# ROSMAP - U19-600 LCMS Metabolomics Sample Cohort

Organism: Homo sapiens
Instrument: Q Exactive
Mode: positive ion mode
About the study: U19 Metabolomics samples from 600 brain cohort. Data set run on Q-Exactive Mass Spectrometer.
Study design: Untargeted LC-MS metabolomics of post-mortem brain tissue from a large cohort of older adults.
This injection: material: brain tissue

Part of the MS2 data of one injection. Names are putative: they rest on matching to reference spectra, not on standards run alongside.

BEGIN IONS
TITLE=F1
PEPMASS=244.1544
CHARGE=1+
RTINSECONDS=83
55.055 4 C4H7+ (C8H15NO4 lost)
60.082 5 C3H10N+ (C9H12O4 lost)
83.050 13 C5H7O+ (C7H15NO3 lost)
85.029 100 C4H5O2+ (C8H17NO2 lost)
86.032 4
86.097 3
101.060 5 C5H9O2+ (C7H13NO2 lost)
129.103 3
185.081 24 C9H13O4+ (C3H9N lost)
244.154 22 C12H22NO4+ (precursor)
END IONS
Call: CAR 5:1, C12H22NO4, [M]+ (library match). Double-bond position and branching are not determined.

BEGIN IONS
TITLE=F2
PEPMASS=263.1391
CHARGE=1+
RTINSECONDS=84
70.066 100 C4H8N+ (C10H11NO3 lost)
71.069 4
164.921 10
164.930 16
263.139 14 C14H19N2O3+ (precursor)
END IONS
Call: Likely formula C14H18N2O3 ([M+H]+, ion C14H19N2O3+). Estimated probability 0.98.
Ranked candidates for C14H18N2O3 [M+H]+: Prolylyphenylalanine, O=C(O)C(Cc1ccccc1)NC(=O)C1CCCN1: 0.46; something else: 0.54

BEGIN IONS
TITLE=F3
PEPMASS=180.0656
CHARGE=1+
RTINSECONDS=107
105.034 100 C7H5O+ (C2H5NO2 lost)
106.037 8
111.969 36
129.979 7
139.963 10
157.974 4
END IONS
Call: Composition C9H10NO3+; not identified further. Likely class: Benzene and substituted derivatives. Estimated probability 1.00.

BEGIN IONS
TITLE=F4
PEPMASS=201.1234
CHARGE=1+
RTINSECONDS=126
55.055 6 C4H7+ (C5H10N2O3 lost)
56.050 9 C3H6N+ (C6H11NO3 lost)
81.070 5 C6H9+ (C3H8N2O3 lost)
95.086 48 C7H11+ (C2H6N2O3 lost)
96.089 5
97.065 4
97.102 22 C7H13+ (C2H4N2O3 lost)
112.112 4
122.097 6 C8H12N+ (CH5NO3 lost)
123.081 25 C8H11O+ (CH6N2O2 lost)
131.974 10
132.969 4
140.107 100 C8H14NO+ (CH3NO2 lost)
141.110 10
158.118 28 C8H16NO2+ (HNCO lost)
159.969 3
END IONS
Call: Composition C9H17N2O3+; not identified further. Estimated probability 1.00.

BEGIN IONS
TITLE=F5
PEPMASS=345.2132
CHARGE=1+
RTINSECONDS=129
72.081 42 C4H10N+
86.097 42 C5H12N+
87.056 4 C3H7N2O+
88.040 4 C3H6NO2+
89.060 4
116.071 4 C5H10NO2+
125.060 4 C7H9O2+
127.087 14 C6H11N2O+
132.102 4 C6H14NO2+
141.102 21 C7H13N2O+
143.118 4
152.071 5 C8H10NO2+ (C7H19N3O3 lost)
153.055 34 C8H9O3+ (C7H20N4O2 lost)
154.062 5 C6H8N3O2+ (C9H21NO3 lost)
156.102 3
169.097 14 C8H13N2O2+ (C7H16N2O3 lost)
170.057 7
171.113 4
183.113 3
185.081 96 C9H13O4+ (C6H16N4O lost)
186.124 100 C8H16N3O2+ (C7H13NO3 lost)
187.127 8
201.123 41 C9H17N2O3+ (C6H12N2O2 lost)
214.118 18 C9H16N3O3+ (C6H13NO2 lost)
232.129 5 C9H18N3O4+ (C6H11NO lost)
311.160 4
END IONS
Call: Likely formula C15H28N4O5 ([M+H]+, ion C15H29N4O5+). Estimated probability 0.92.

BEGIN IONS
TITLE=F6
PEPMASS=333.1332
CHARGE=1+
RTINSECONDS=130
137.060 89 C8H9O2+ (C10H12O4 lost)
138.063 8
167.070 100 C9H11O3+ (C9H10O3 lost)
168.074 11
END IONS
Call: Level 3: related to the [M+H]+ ion of Epiafzelechin Trimethyl Ether, COc1ccc(C2Oc3cc(OC)cc(OC)c3CC2O)cc1, with +O (+15.9949 Da). So [M+H]+ of C18H20O6. Reads as an extra oxygen (hydroxylated or oxidized form). Treat the relationship as a lead only.

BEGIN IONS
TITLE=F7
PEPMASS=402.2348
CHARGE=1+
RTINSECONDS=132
55.055 4
70.066 10 C4H8N+
72.081 69 C4H10N+
73.085 4
74.061 3
82.915 3
84.045 5 C4H6NO+
86.097 20 C5H12N+
110.072 3
116.071 6 C5H10NO2+
123.053 3
127.050 20 C5H7N2O2+
132.102 7 C6H14NO2+
144.077 4 C5H10N3O2+
152.071 4
155.045 23 C6H7N2O3+
169.097 4 C8H13N2O2+
172.072 100 C6H10N3O3+
173.075 9
181.097 6 C9H13N2O2+
183.113 5 C9H15N2O2+
203.139 5 C9H19N2O3+ (C8H13N3O3 lost)
207.065 6 C11H11O4+ (C6H21N5O2 lost)
226.118 19 C10H16N3O3+ (C7H16N2O3 lost)
231.170 19 C11H23N2O3+ (C6H9N3O3 lost)
243.145 7 C10H19N4O3+ (C7H13NO3 lost)
271.140 17 C11H19N4O4+ (C6H13NO2 lost)
339.203 5 C16H27N4O4+ (CH5NO2 lost)
END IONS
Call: Likely formula C17H31N5O6 ([M+H]+, ion C17H32N5O6+). Estimated probability 0.98.
Ranked candidates for C17H31N5O6 [M+H]+: CC(C)CC(NC(=O)C(NC(=O)C(CC(N)=O)NC(=O)CN)C(C)C)C(=O)O (in silico): 0.09; CCC(C)C(NC(=O)C(NC(=O)C(CC(N)=O)NC(=O)CN)C(C)C)C(=O)O (in silico): 0.03; something else: 0.88

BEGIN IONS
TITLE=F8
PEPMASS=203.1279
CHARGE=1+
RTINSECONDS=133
55.055 7 C4H7+ (C6H12O4 lost)
57.034 4
61.040 4
67.055 4 C5H7+ (C5H12O4 lost)
79.055 8 C6H7+ (C4H12O4 lost)
81.070 27 C6H9+ (C4H10O4 lost)
83.086 16 C6H11+ (C4H8O4 lost)
93.070 5 C7H9+ (C3H10O4 lost)
95.086 23 C7H11+ (C3H8O4 lost)
99.081 5 C6H11O+ (C4H8O3 lost)
105.070 12 C8H9+ (C2H10O4 lost)
107.086 3
109.065 9 C7H9O+ (C3H10O3 lost)
111.081 7 C7H11O+ (C3H8O3 lost)
123.081 100 C8H11O+ (C2H8O3 lost)
125.096 8 C8H13O+ (C2H6O3 lost)
128.951 5
133.065 5 C9H9O+ (CH10O3 lost)
141.091 18 C8H13O2+ (C2H6O2 lost)
151.075 90 C9H11O2+ (CH8O2 lost)
169.086 36 C9H13O3+ (CH6O lost)
187.097 29 C9H15O4+ (CH4 lost)
203.128 8 C10H19O4+ (precursor)
END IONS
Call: Composition C10H19O4+; not identified further. Estimated probability 0.98.

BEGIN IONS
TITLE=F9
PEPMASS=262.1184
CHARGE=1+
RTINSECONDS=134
70.066 7 C4H8N+ (C9H8N2O3 lost)
74.097 7
81.070 12 C6H9+ (C7H7N3O3 lost)
87.056 9 C3H7N2O+ (C10H9NO2 lost)
91.055 6 C7H7+ (C6H9N3O3 lost)
101.060 9 C5H9O2+ (C8H7N3O lost)
103.055 7 C8H7+ (C5H9N3O3 lost)
116.071 34 C5H10NO2+ (C8H6N2O lost)
120.081 68 C8H10N+ (C5H6N2O3 lost)
121.084 5
121.101 5 C9H13+ (C4H3N3O3 lost)
131.049 6 C9H7O+ (C4H9N3O2 lost)
149.096 5 C10H13O+ (C3H3N3O2 lost)
163.112 9 C11H15O+ (C2HN3O2 lost)
164.920 5
164.930 8
167.107 18 C10H15O2+ (C3HN3O lost)
173.107 13 C11H13N2+ (C2H3NO3 lost)
179.107 8 C11H15O2+ (C2HN3O lost)
191.107 9 C12H15O2+ (CHN3O lost)
197.117 9
209.117 19
216.113 49 C12H14N3O+ (CH2O2 lost)
217.117 8
219.113 6 C12H15N2O2+ (HNCO lost)
227.128 8
245.138 13
262.118 100 C13H16N3O3+ (precursor)
END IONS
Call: Ion formula probably C13H16N3O3+. Estimated probability 0.55.

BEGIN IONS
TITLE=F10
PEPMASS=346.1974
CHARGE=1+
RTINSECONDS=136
72.081 33 C4H10N+
86.097 23 C5H12N+
88.040 3
127.087 11 C6H11N2O+
132.102 7 C6H14NO2+
142.086 11 C7H12NO2+
169.097 7 C8H13N2O2+ (C7H15NO4 lost)
187.108 100 C8H15N2O3+ (C7H13NO3 lost)
188.111 7
201.123 19 C9H17N2O3+ (C6H11NO3 lost)
215.102 15 C9H15N2O4+ (C6H13NO2 lost)
229.119 4
END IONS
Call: Likely formula C15H27N3O6 ([M+H]+, ion C15H28N3O6+). Estimated probability 0.97.
Ranked candidates for C15H27N3O6 [M+H]+: Val-Asp-Ile, CCC(C)C(NC(=O)C(CC(=O)O)NC(=O)C(N)C(C)C)C(=O)O: 0.09; Val-Asp-Leu, CC(C)CC(NC(=O)C(CC(=O)O)NC(=O)C(N)C(C)C)C(=O)O: 0.07; something else: 0.84

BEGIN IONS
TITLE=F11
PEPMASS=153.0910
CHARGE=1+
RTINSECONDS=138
67.055 25 C5H7+ (C4H6O2 lost)
72.938 17
79.055 6 C6H7+ (C3H6O2 lost)
81.070 6 C6H9+ (C3H4O2 lost)
90.948 5
91.055 4
93.070 9 C7H9+ (C2H4O2 lost)
95.050 100 C6H7O+ (C3H6O lost)
96.053 6
102.022 3
107.086 7 C8H11+ (CH2O2 lost)
109.102 11 C8H13+ (CO2 lost)
111.044 4
111.081 7 C7H11O+ (C2H2O lost)
111.969 4
113.964 44
125.096 6 C8H13O+ (CO lost)
130.017 8
131.974 7
135.081 7 C9H11O+ (H2O lost)
153.091 5 C9H13O2+ (precursor)
END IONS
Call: Likely formula C9H12O2 ([M+H]+, ion C9H13O2+). Estimated probability 0.91.

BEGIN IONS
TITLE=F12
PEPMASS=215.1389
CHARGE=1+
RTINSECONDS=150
55.055 5 C4H7+ (C6H12N2O3 lost)
61.040 41
67.055 9 C5H7+ (C5H12N2O3 lost)
69.071 4
70.029 5 C3H4NO+ (C7H15NO2 lost)
71.013 9 C3H3O2+ (C7H16N2O lost)
71.050 5 C4H7O+ (C6H12N2O2 lost)
81.034 4
83.086 16 C6H11+ (C4H8N2O3 lost)
85.040 15 C3H5N2O+ (C7H14O2 lost)
93.070 6 C7H9+ (C3H10N2O3 lost)
95.050 3
95.086 31 C7H11+ (C3H8N2O3 lost)
99.044 6 C5H7O2+ (C5H12N2O lost)
109.101 18 C8H13+ (C2H6N2O3 lost)
111.081 16 C7H11O+ (C3H8N2O2 lost)
119.086 5 C9H11+ (CH8N2O3 lost)
126.128 6 C8H16N+ (C2H3NO3 lost)
127.112 4
137.096 15 C9H13O+ (CH6N2O2 lost)
151.112 4
154.123 23 C9H16NO+ (CH3NO2 lost)
155.107 100 C9H15O2+ (CH4N2O lost)
156.110 12
172.133 13 C9H18NO2+ (HNCO lost)
173.117 7 C9H17O3+ (CH2N2 lost)
179.106 3
215.139 93 C10H19N2O3+ (precursor)
END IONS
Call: Composition C10H19N2O3+; not identified further. May be an in-source fragment. Estimated probability 0.99.

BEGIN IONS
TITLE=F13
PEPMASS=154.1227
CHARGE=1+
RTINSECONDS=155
55.055 12 C4H7+ (C5H9NO lost)
59.050 4
67.055 100 C5H7+ (C4H9NO lost)
72.938 22
81.070 15 C6H9+ (C3H7NO lost)
83.086 7 C6H11+ (C3H5NO lost)
90.948 7
91.055 5 C7H7+ (C2H9NO lost)
93.070 3
95.050 3
95.086 6 C7H11+ (C2H5NO lost)
109.102 35 C8H13+ (CH3NO lost)
111.081 4 C7H11O+ (C2H5N lost)
113.964 43
119.086 3
131.974 9
154.123 6 C9H16NO+ (precursor)
END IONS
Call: Composition C9H16NO+; not identified further. Estimated probability 0.99.

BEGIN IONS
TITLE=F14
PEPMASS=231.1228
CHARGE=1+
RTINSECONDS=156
55.055 24 C4H7+ (C7H12O5 lost)
57.034 10
67.055 4 C5H7+ (C6H12O5 lost)
69.071 13 C5H9+ (C6H10O5 lost)
79.055 4 C6H7+ (C5H12O5 lost)
83.086 100 C6H11+ (C5H8O5 lost)
84.089 7
93.070 6 C7H9+ (C4H10O5 lost)
95.086 8 C7H11+ (C4H8O5 lost)
111.081 43 C7H11O+ (C4H8O4 lost)
112.084 3
121.065 4 C8H9O+ (C3H10O4 lost)
121.101 11
129.091 10 C7H13O2+ (C4H6O3 lost)
131.086 3
139.075 10 C8H11O2+ (C3H8O3 lost)
149.096 6 C10H13O+ (CH6O4 lost)
157.086 35 C8H13O3+ (C3H6O2 lost)
158.089 4
167.107 9 C10H15O2+ (CH2O2 + H2O lost)
170.118 8
175.096 52 C8H15O4+ (C3H4O lost)
176.100 5
184.170 6
213.112 34 C11H17O4+ (H2O lost)
214.115 6
231.123 37 C11H19O5+ (precursor)
END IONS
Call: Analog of Suberyl glycine (O=C(O)CCCCCCC(=O)NCC(=O)O); mass difference -0.9952, +CH -N. So [M+H]+ of C11H18O5. The formula is firmer than the structure.

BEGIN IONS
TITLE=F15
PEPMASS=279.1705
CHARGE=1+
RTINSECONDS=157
86.097 100 C5H12N+ (C10H11NO3 lost)
87.100 6
120.081 23 C8H10N+ (C7H13NO3 lost)
137.046 14
149.023 3
166.086 11 C9H12NO2+ (C6H11NO lost)
171.126 4
219.057 7
END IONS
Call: Likely formula C15H22N2O3 ([M+H]+, ion C15H23N2O3+). Estimated probability 0.98.
Ranked candidates for C15H22N2O3 [M+H]+: H-Ile-Phe, CCC(C)C(N)C(=O)NC(Cc1ccccc1)C(=O)O: 0.21; H-Leu-Phe-OH, CC(C)CC(N)C(=O)NC(Cc1ccccc1)C(=O)O: 0.08; something else: 0.71

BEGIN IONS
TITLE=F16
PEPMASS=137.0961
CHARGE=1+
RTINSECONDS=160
55.055 6 C4H7+ (C5H6O lost)
55.935 32
56.966 24
61.935 4
67.055 14 C5H7+ (C4H6O lost)
69.071 17 C5H9+ (C4H4O lost)
72.938 12
73.901 5
79.055 7 C6H7+ (C3H6O lost)
81.070 100 C6H9+ (C3H4O lost)
88.969 16
91.055 16 C7H7+ (C2H6O lost)
91.886 7
91.889 12
93.070 11 C7H9+ (C2H4O lost)
94.040 4
95.086 68 C7H11+ (C2H2O lost)
96.089 6
98.925 5
109.065 5 C7H9O+ (C2H4 lost)
110.060 6
111.081 5 C7H11O+ (C2H2 lost)
113.964 24
119.086 6 C9H11+ (H2O lost)
121.101 8
128.951 68
137.096 26 C9H13O+ (precursor)
END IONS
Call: Likely formula C9H12O ([M+H]+, ion C9H13O+). Estimated probability 0.93.

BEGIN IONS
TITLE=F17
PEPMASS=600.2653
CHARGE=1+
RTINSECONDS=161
60.045 6
70.066 48
72.081 24
74.061 6
84.045 11
84.081 25
86.097 29
87.056 7
89.871 5
91.888 8
99.923 5
102.056 8
110.072 7
119.834 6
120.081 12
129.103 25
147.858 5
214.831 5
233.296 5
249.112 100 C14H17O4+
250.115 12
326.241 6
343.790 6
446.113 5
536.626 6
562.085 6
568.530 7
579.584 6
END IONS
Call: Composition C28H42NO13+; not identified further. Likely class: Lignan glycosides. Estimated probability 0.99.

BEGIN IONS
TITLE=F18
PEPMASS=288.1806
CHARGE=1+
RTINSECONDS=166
59.050 19 C3H7O+
70.066 28 C4H8N+
74.097 16 C4H12N+
85.065 17 C5H9O+
86.097 18 C5H12N+
90.977 14
95.050 30 C6H7O+ (C8H19NO4 lost)
95.086 14 C7H11+ (C7H15NO5 lost)
99.044 39 C5H7O2+ (C9H19NO3 lost)
101.060 22 C5H9O2+ (C9H17NO3 lost)
107.086 18 C8H11+ (C6H15NO5 lost)
111.081 13 C7H11O+ (C7H15NO4 lost)
120.081 58 C8H10N+ (C6H16O5 lost)
123.081 25 C8H11O+ (C6H15NO4 lost)
125.096 19 C8H13O+ (C6H13NO4 lost)
127.112 15 C8H15O+ (C6H11NO4 lost)
132.077 13
143.107 17 C8H15O2+ (C6H11NO3 lost)
149.096 18 C10H13O+ (C4H13NO4 lost)
151.112 15 C10H15O+ (C4H11NO4 lost)
153.091 17 C9H13O2+ (C5H13NO3 lost)
191.143 23 C13H19O+ (CH7NO4 lost)
207.138 28 C13H19O2+ (CH7NO3 lost)
209.154 100 C13H21O2+ (CH5NO3 lost)
211.133 13 C12H19O3+ (C2H7NO2 lost)
225.148 37 C13H21O3+ (CH5NO2 lost)
227.164 50 C13H23O3+ (CH3NO2 lost)
253.144 17 C14H21O4+ (H2O + NH3 lost)
END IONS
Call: Composition C14H26NO5+; not identified further. Estimated probability 0.97.

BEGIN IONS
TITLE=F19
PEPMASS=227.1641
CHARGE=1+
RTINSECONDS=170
67.055 5 C5H7+ (C8H16O3 lost)
71.050 12 C4H7O+ (C9H16O2 lost)
81.070 4 C6H9+ (C7H14O3 lost)
85.065 5 C5H9O+ (C8H14O2 lost)
93.070 8 C7H9+ (C6H14O3 lost)
95.086 6 C7H11+ (C6H12O3 lost)
97.065 4 C6H9O+ (C7H14O2 lost)
99.044 8 C5H7O2+ (C8H16O lost)
99.081 13
107.086 9 C8H11+ (C5H12O3 lost)
109.101 100 C8H13+ (C5H10O3 lost)
110.105 10
121.101 8
123.081 24 C8H11O+ (C5H12O2 lost)
123.117 4 C9H15+ (C4H8O3 lost)
125.096 5 C8H13O+ (C5H10O2 lost)
127.076 6 C7H11O2+ (C6H12O lost)
127.112 29 C8H15O+ (C5H8O2 lost)
133.101 9 C10H13+ (C3H10O3 lost)
149.132 10
151.112 33 C10H15O+ (C3H8O2 lost)
152.115 4
167.143 6 C11H19O+ (C2H4O2 lost)
169.122 6 C10H17O2+ (C3H6O lost)
173.132 8
191.143 10 C13H19O+ (2 H2O lost)
209.154 18 C13H21O2+ (H2O lost)
210.157 4
END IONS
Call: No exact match. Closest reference: 6-[(2Z)-pent-2-en-1-yl]oxan-2-one, CCC=CCC1CCCC(=O)O1 ([M+H]+ 169.1223), shifted by +58.0419 (+C3H6O). That gives C13H22O3 ([M+H]+). The link is tentative. Possibly an in-source product of F18.

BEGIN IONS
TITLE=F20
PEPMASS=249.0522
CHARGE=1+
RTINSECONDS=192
57.022 18
63.931 15
85.065 20 C5H9O+ (C6H5KO3 lost)
95.086 19 C7H11+ (C4H3KO4 lost)
105.034 100 C7H5O+ (C4H9KO3 lost)
105.070 24 C8H9+ (C3H5KO4 lost)
106.105 16
107.086 21 C8H11+ (C3H3KO4 lost)
110.862 17
125.096 17 C8H13O+ (C3HKO3 lost)
131.086 16 C10H11+ (CH3KO4 lost)
149.060 33 C9H9O2+ (C2H5KO2 lost)
159.064 18
207.054 32
230.070 62
247.061 21
249.053 57 C11H14KO4+ (precursor)
END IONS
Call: Likely formula C11H14O4 ([M+K]+, ion C11H14KO4+). Another ion of the same compound would help confirm this. Estimated probability 0.91.
